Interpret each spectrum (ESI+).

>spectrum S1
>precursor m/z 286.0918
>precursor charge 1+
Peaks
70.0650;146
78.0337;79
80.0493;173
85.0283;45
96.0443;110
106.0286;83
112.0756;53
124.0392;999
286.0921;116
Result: Main product ions: 124.0392 C6H6NO2+, 80.0493 C5H6N+, 70.0650 C4H8N+. Ion formula C12H16NO7+; adduct and structure open. Eluted at 1.6 min. Energy setting: 60.
Candidates, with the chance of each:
- Buchananine, O=C(OCC1OC(O)C(O)C(O)C1O)c1cccnc1 as [M+H]+: 25%
- O=CC(O)C(O)C(O)C(O)COC(=O)c1ccncc1 as [M+H]+: 6%
- O=CC(O)C(O)C(O)C(O)COC(=O)c1cccnc1 as [M+H]+: 5%
- N-Glucosylnicotinate, O=C(O)c1ccc[n+](C2OC(CO)C(O)C(O)C2O)c1 as [M]+: 3%
- other: 61%

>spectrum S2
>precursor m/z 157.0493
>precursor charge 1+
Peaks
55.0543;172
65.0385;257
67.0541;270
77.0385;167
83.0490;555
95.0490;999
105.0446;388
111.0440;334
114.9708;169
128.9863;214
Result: Peaks explained: 111.0440 C6H7O2+, 95.0490 C6H7O+, 83.0490 C5H7O+, 67.0541 C5H7+. Ion formula C7H9O4+; adduct and structure open. Possibly formed in the source. Eluted at 1.6 min. Energy setting: 60.

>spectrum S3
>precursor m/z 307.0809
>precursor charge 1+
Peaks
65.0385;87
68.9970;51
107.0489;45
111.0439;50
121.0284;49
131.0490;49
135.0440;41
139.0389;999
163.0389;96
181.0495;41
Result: Main product ions: 163.0389 C9H7O3+, 139.0389 C7H7O3+, 111.0439 C6H7O2+. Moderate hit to Epigallocatechin, Oc1cc(O)c2c(c1)OC(c1cc(O)c(O)c(O)c1)C(O)C2; C15H14O7 as [M+H]+. The formula is firmer than the structure. Eluted at 1.6 min. Energy setting: 60.

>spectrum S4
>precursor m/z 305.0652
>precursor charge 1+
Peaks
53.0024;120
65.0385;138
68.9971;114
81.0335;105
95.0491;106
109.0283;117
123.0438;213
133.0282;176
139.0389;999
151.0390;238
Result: Peaks explained: 151.0390 C8H7O3+, 139.0389 C7H7O3+, 133.0282 C8H5O2+, 123.0438 C7H7O2+. Level 3: related to the [M+H]+ ion of epicatechin, Oc1cc(O)c2c(c1)OC(c1ccc(O)c(O)c1)C(O)C2, with +O -H2 (+13.9793 Da). (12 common, 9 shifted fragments) So [M+H]+ of C15H12O7. The link is tentative. Eluted at 1.7 min. Energy setting: 60.

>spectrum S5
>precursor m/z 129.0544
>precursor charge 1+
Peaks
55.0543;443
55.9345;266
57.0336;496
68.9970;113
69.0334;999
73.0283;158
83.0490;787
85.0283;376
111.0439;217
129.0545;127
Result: Fragment formulas: 83.0490 C5H7O+, 69.0334 C4H5O+, 57.0336 C3H5O+, 55.0543 C4H7+. Ion formula C6H9O3+; adduct and structure open. Possibly formed in the source. Eluted at 1.7 min. Energy setting: 60.

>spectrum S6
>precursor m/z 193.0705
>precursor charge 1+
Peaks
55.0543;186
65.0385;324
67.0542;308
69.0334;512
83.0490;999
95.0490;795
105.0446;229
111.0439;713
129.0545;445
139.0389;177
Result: Fragment formulas: 111.0439 C6H7O2+, 95.0490 C6H7O+, 83.0490 C5H7O+. Level 2: Quinic acid | C7H12O6 | [M+H]+ | O=C(O)C1(O)CC(O)C(O)C(O)C1. Belongs to Organic oxygen compounds > Organooxygen compounds. Eluted at 1.7 min. Energy setting: 60.

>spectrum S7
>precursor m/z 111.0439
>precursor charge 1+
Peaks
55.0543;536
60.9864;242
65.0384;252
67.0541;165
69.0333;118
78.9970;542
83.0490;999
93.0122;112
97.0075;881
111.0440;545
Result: Main product ions: 83.0490 C5H7O+, 55.0543 C4H7+. Ion formula C6H7O2+; adduct and structure open. Possibly formed in the source. Eluted at 1.7 min. Energy setting: 60.

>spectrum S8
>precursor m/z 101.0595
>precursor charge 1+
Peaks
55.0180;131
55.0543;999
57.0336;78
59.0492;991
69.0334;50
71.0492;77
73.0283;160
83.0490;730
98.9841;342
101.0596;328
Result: Fragments: 83.0490 C5H7O+, 73.0283 C3H5O2+, 59.0492 C3H7O+, 57.0336 C3H5O+, 55.0543 C4H7+, 55.0180 C3H3O+. Ion formula C5H9O2+; adduct and structure open. Eluted at 1.7 min. Energy setting: 60.
Candidates, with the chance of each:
- 3-hydroxyisovaleric acid, CC(C)(O)CC(=O)O as [M+H-H2O]+: 30%
- Acetylacetone, CC(=O)CC(C)=O as [M+H]+: 7%
- CCC(=O)C(C)=O as [M+H]+: 4%
- 5-valerolactone, O=C1CCCCO1 as [M+H]+: 3%
- other: 56%

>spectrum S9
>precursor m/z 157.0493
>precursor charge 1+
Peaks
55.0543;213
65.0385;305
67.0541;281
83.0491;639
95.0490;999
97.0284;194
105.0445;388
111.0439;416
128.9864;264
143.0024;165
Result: Fragment formulas: 95.0490 C6H7O+, 83.0491 C5H7O+. Ion formula C7H9O4+; adduct and structure open. Possibly formed in the source. Eluted at 1.7 min. Energy setting: 60.

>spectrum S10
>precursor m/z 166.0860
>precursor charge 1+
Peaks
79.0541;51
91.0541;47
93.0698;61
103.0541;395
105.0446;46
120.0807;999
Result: Neutral losses: CH2O2 (formic acid (or H2O + CO)) to 120.0807. Diagnostic: 120.0807 phenylalanine immonium. Phenylalanine, C9H11NO2, [M+H]+, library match (level 2). SMILES NC(Cc1ccccc1)C(=O)O. Eluted at 1.8 min. Energy setting: 60.

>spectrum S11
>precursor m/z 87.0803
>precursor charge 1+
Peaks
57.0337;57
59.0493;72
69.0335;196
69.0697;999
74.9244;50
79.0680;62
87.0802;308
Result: Assigned ions: 69.0697 C5H9+, 59.0493 C3H7O+, 57.0337 C3H5O+. C5H11O+; most likely C5H10O as [M+H]+. No structure assigned. Eluted at 1.8 min. Energy setting: 60.
Candidates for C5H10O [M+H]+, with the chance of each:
- Cyclopentanol, OC1CCCC1: 25%
- 2-Methyltetrahydrofuran, CC1CCCO1: 5%
- Isoprenol, C=C(C)CCO: 4%
- Tetrahydropyran, C1CCOCC1: 3%
- other: 63%

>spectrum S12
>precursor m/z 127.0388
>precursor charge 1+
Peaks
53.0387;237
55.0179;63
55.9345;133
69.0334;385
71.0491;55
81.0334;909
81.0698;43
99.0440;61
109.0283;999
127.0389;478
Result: Peaks explained: 109.0283 C6H5O2+, 99.0440 C5H7O2+, 81.0334 C5H5O+, 69.0334 C4H5O+, 55.0179 C3H3O+, 53.0387 C4H5+. Ion formula C6H7O3+; adduct and structure open. Class: Organooxygen compounds. Eluted at 1.8 min. Energy setting: 60.

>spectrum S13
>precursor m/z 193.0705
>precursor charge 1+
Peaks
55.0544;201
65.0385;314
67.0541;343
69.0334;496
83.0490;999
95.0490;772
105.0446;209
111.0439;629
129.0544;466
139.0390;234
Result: Fragments: 111.0439 C6H7O2+, 95.0490 C6H7O+, 83.0490 C5H7O+. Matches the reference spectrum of Quinic acid. Formula C7H12O6, ion [M+H]+, structure O=C(O)C1(O)CC(O)C(O)C(O)C1. Eluted at 1.8 min. Energy setting: 60.

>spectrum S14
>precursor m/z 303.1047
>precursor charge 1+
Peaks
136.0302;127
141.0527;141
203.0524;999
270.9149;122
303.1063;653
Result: Fragments: 203.0524 C6H12NaO6+, 141.0527 C5H10NaO3+. C11H20NaO8+; most likely C11H20O8 as [M+Na]+. No structure assigned. Eluted at 1.9 min. Energy setting: 60.

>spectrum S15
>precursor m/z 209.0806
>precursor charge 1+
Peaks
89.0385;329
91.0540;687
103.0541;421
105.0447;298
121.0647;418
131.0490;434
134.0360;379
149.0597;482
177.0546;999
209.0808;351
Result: Assigned ions: 177.0546 C10H9O3+, 91.0540 C7H7+. Ion formula C11H13O4+; adduct and structure open. Eluted at 1.9 min. Energy setting: 60.
Candidates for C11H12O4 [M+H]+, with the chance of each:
- Sinapaldehyde, COc1cc(C=CC=O)cc(OC)c1O: 14%
- other: 86%

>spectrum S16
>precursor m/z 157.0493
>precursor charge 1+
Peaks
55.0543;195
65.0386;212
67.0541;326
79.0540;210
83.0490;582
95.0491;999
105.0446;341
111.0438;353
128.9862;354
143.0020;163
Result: Fragment formulas: 111.0438 C6H7O2+, 95.0491 C6H7O+, 83.0490 C5H7O+, 79.0540 C6H7+, 67.0541 C5H7+, 65.0386 C5H5+. Ion formula C7H9O4+; adduct and structure open. Possibly formed in the source. Eluted at 1.9 min. Energy setting: 60.

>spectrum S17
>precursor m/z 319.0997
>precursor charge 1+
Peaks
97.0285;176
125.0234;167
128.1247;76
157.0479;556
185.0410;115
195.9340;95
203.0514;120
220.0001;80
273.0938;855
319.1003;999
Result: C11H20NaO9+; most likely C11H20O9 as [M+Na]+. No structure assigned. Eluted at 1.9 min. Energy setting: 60.

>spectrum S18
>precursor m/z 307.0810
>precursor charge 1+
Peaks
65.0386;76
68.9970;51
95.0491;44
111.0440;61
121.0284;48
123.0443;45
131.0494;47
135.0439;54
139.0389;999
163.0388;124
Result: Fragments: 163.0388 C9H7O3+, 139.0389 C7H7O3+, 131.0494 C9H7O+, 111.0440 C6H7O2+. Formula C15H14O7, ion [M+H]+. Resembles Epigallocatechin (OC1Cc2c(O)cc(O)cc2OC1c1cc(O)c(O)c(O)c1) but not peak for peak; possibly an isomer. Compound class: Flavonoids. Eluted at 1.9 min. Energy setting: 60.

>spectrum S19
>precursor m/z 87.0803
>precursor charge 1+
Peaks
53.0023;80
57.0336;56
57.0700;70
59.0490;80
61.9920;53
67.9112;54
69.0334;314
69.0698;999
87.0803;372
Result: Fragment formulas: 69.0698 C5H9+, 59.0490 C3H7O+, 57.0700 C4H9+. C5H11O+; most likely C5H10O as [M+H]+. No structure assigned. Class: Organooxygen compounds. Eluted at 2.0 min. Energy setting: 60.
Candidates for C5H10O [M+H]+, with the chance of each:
- 2-methyl-3-buten-2-ol, C=CC(C)(C)O: 19%
- Cyclopentanol, OC1CCCC1: 8%
- 2-Pentanone, CCCC(C)=O: 3%
- Isovaleraldehyde, CC(C)CC=O: 3%
- 2-methylbutanal, CCC(C)C=O: 3%
- other: 64%

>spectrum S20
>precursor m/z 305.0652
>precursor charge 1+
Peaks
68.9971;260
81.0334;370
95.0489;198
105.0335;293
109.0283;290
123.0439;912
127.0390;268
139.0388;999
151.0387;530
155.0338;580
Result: Peaks explained: 155.0338 C7H7O4+, 151.0387 C8H7O3+, 139.0388 C7H7O3+, 123.0439 C7H7O2+, 105.0335 C7H5O+, 81.0334 C5H5O+. C15H13O7+; most likely C15H12O7 as [M+H]+. No structure assigned. Eluted at 2.0 min. Energy setting: 60.

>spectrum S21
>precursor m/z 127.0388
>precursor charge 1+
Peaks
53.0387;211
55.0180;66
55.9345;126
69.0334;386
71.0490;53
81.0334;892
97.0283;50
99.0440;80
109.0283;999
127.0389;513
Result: Peaks explained: 109.0283 C6H5O2+, 81.0334 C5H5O+, 69.0334 C4H5O+, 53.0387 C4H5+. Ion formula C6H7O3+; adduct and structure open. Class: Organooxygen compounds. Eluted at 2.0 min. Energy setting: 60.

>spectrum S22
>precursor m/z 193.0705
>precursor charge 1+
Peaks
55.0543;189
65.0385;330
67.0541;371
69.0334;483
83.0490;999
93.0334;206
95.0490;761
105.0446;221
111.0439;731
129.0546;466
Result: Fragment formulas: 111.0439 C6H7O2+, 95.0490 C6H7O+, 83.0490 C5H7O+. Putatively Quinic acid (C7H12O6, [M+H]+): O=C(O)C1(O)CC(O)C(O)C(O)C1. Eluted at 2.0 min. Energy setting: 60.

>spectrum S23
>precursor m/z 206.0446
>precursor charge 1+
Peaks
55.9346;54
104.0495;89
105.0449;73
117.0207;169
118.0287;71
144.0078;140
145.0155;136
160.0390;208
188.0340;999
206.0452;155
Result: Fragments: 188.0340 C10H6NO3+, 160.0390 C9H6NO2+, 118.0287 C7H4NO+, 104.0495 C7H6N+. C10H8NO4+; most likely C10H7NO4 as [M+H]+. No structure assigned. Eluted at 2.0 min. Energy setting: 60.

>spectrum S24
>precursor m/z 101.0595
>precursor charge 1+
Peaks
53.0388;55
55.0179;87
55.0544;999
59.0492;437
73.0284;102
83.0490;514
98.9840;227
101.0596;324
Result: Fragments: 83.0490 C5H7O+, 73.0284 C3H5O2+, 59.0492 C3H7O+, 55.0544 C4H7+. C5H9O2+; most likely C5H8O2 as [M+H]+. No structure assigned. Class: Lactones. Eluted at 2.0 min. Energy setting: 60.
Candidates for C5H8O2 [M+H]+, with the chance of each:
- 5-valerolactone, O=C1CCCCO1: 47%
- pent-2-enoic acid, CCC=CC(=O)O: 9%
- 4-ethyloxetan-2-one, CCC1CC(=O)O1: 5%
- other: 39%

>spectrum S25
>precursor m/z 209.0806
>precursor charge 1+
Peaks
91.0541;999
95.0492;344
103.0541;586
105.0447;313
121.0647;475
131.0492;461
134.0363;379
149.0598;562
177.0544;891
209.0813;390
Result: Assigned ions: 177.0544 C10H9O3+, 149.0598 C9H9O2+, 103.0541 C8H7+, 91.0541 C7H7+. Ion formula C11H13O4+; adduct and structure open. Eluted at 2.1 min. Energy setting: 60.
Candidates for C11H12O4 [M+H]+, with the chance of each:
- Sinapaldehyde, COc1cc(C=CC=O)cc(OC)c1O: 28%
- other: 72%

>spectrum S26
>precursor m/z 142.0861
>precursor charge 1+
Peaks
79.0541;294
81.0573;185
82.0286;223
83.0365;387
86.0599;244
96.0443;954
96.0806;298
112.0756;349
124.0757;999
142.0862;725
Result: Main product ions: 124.0757 C7H10NO+, 112.0756 C6H10NO+, 96.0806 C6H10N+, 96.0443 C5H6NO+. C7H12NO2+; most likely C7H11NO2 as [M+H]+. No structure assigned. Eluted at 2.1 min. Energy setting: 60.
Candidates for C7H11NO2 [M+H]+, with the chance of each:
- CC(CO)C1C=CC(=O)N1 (in silico): 7%
- 2-(1,3-oxazol-5-yl)butan-1-ol, CCC(CO)c1cnco1: 5%
- 3-(3-hydroxypropylidene)pyrrolidin-2-one, O=C1NCCC1=CCCO: 3%
- other: 85%

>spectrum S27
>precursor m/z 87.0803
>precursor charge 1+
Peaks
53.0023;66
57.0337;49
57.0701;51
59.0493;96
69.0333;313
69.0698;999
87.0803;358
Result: Assigned ions: 69.0698 C5H9+, 59.0493 C3H7O+. C5H11O+; most likely C5H10O as [M+H]+. No structure assigned. Eluted at 2.1 min. Energy setting: 60.
Candidates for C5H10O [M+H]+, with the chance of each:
- 2-methyl-3-buten-2-ol, C=CC(C)(C)O: 20%
- Cyclopentanol, OC1CCCC1: 8%
- 2-Pentanone, CCCC(C)=O: 3%
- Isovaleraldehyde, CC(C)CC=O: 3%
- 2-methylbutanal, CCC(C)C=O: 3%
- other: 63%

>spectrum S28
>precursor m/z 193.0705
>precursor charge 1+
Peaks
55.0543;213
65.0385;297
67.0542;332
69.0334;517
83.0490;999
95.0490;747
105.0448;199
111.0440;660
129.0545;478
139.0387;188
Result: Assigned ions: 129.0545 C6H9O3+, 111.0440 C6H7O2+, 95.0490 C6H7O+, 83.0490 C5H7O+, 69.0334 C4H5O+, 67.0542 C5H7+. Putatively Quinic acid (C7H12O6, [M+H]+): OC(=O)C1(O)CC(O)C(O)C(O)C1. Eluted at 2.1 min. Energy setting: 60.

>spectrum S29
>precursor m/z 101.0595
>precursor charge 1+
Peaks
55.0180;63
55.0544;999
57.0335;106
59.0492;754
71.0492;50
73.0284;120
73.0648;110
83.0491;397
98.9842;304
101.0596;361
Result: Peaks explained: 83.0491 C5H7O+, 59.0492 C3H7O+, 55.0544 C4H7+. Ion formula C5H9O2+; adduct and structure open. Eluted at 2.2 min. Energy setting: 60.
Candidates, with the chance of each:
- 3-hydroxyisovaleric acid, CC(C)(O)CC(=O)O as [M+H-H2O]+: 30%
- Acetylacetone, CC(=O)CC(C)=O as [M+H]+: 7%
- CCC(=O)C(C)=O as [M+H]+: 4%
- 5-valerolactone, O=C1CCCCO1 as [M+H]+: 3%
- other: 56%

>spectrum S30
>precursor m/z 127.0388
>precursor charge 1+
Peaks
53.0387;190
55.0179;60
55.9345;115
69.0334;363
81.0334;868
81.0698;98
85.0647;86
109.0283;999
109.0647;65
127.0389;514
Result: Fragments: 109.0283 C6H5O2+, 81.0334 C5H5O+, 69.0334 C4H5O+. Ion formula C6H7O3+; adduct and structure open. Class: Organooxygen compounds. Possibly formed in the source. Eluted at 2.3 min. Energy setting: 60.

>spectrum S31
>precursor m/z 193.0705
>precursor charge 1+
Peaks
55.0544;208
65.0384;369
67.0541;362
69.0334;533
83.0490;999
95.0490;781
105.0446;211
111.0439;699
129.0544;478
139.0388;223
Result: Assigned ions: 95.0490 C6H7O+, 83.0490 C5H7O+. [M+H]+, C7H12O6, OC1(C(=O)O)CC(O)C(O)C(O)C1, Quinic acid [level 2]. Class: Organic oxygen compounds > Organooxygen compounds. Eluted at 2.3 min. Energy setting: 60.

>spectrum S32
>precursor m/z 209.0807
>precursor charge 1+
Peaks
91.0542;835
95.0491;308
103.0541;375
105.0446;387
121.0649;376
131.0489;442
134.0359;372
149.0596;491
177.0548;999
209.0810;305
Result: Peaks explained: 177.0548 C10H9O3+, 149.0596 C9H9O2+, 91.0542 C7H7+. Ion formula C11H13O4+; adduct and structure open. Eluted at 2.4 min. Energy setting: 60.
Candidates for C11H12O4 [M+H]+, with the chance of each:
- Sinapaldehyde, COc1cc(C=CC=O)cc(OC)c1O: 14%
- other: 86%

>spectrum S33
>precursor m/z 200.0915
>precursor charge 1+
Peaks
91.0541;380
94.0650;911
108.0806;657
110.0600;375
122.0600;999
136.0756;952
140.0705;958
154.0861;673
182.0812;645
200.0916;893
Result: Main product ions: 140.0705 C7H10NO2+, 136.0756 C8H10NO+, 122.0600 C7H8NO+. Ion formula C9H14NO4+; adduct and structure open. Eluted at 2.4 min. Energy setting: 60.

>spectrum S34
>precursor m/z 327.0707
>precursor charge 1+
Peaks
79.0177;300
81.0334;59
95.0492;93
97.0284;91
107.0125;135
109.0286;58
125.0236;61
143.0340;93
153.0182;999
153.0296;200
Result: C14H15O9+; most likely C14H14O9 as [M+H]+. No structure assigned. Eluted at 2.4 min. Energy setting: 60.
Candidates, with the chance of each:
- 3-Galloylshikimic acid, O=C(O)C1=CC(OC(=O)c2cc(O)c(O)c(O)c2)C(O)C(O)C1 as [M+H]+: 12%
- Theogallin, O=C(OC1CC(O)(C(=O)O)CC(O)C1O)c1cc(O)c(O)c(O)c1 as [M+H-H2O]+: 8%
- O=C(O)C1=CC(O)C(OC(=O)c2cc(O)c(O)c(O)c2)C(O)C1 as [M+H]+: 3%
- other: 77%

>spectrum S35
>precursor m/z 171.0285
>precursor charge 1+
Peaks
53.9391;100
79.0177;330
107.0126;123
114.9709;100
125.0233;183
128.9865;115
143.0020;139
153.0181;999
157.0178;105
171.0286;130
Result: Fragments: 153.0181 C7H5O4+, 125.0233 C6H5O3+, 79.0177 C5H3O+. C7H6O5, [M+H]+: 2,3,4-Trihydroxybenzoic acid or an isomer (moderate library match). C(=O)(O)c1ccc(O)c(O)c1O. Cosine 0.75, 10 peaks. Eluted at 2.4 min. Energy setting: 60.

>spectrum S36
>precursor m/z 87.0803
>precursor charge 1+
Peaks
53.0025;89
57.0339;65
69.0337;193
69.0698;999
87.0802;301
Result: Main product ions: 69.0698 C5H9+, 57.0339 C3H5O+. C5H11O+; most likely C5H10O as [M+H]+. No structure assigned. Eluted at 2.4 min. Energy setting: 60.
Candidates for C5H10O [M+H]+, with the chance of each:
- Cyclopentanol, OC1CCCC1: 25%
- 2-Methyltetrahydrofuran, CC1CCCO1: 5%
- Isoprenol, C=C(C)CCO: 4%
- Tetrahydropyran, C1CCOCC1: 3%
- other: 63%

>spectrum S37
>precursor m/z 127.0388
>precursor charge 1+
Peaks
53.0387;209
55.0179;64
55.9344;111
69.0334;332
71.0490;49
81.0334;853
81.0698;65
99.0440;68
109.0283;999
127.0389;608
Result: Assigned ions: 109.0283 C6H5O2+, 81.0334 C5H5O+, 69.0334 C4H5O+, 53.0387 C4H5+. Ion formula C6H7O3+; adduct and structure open. Class: Organooxygen compounds. Eluted at 2.4 min. Energy setting: 60.

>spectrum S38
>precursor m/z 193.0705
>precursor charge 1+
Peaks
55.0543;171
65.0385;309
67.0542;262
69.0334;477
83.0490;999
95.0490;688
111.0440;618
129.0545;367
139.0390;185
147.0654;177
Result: Peaks explained: 111.0440 C6H7O2+, 95.0490 C6H7O+, 83.0490 C5H7O+, 69.0334 C4H5O+. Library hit: Quinic acid; C7H12O6; [M+H]+; O=C(O)C1(O)CC(O)C(O)C(O)C1. Belongs to Organic oxygen compounds / Organooxygen compounds. Eluted at 2.4 min. Energy setting: 60.

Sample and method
Organism: Quercus ilex
Acquired on: Thermo Q Exactive Orbitrap
Material: leaf
Time: day 12
Treatment: control (watered, not inoculated)
Method: positive mode
Sample: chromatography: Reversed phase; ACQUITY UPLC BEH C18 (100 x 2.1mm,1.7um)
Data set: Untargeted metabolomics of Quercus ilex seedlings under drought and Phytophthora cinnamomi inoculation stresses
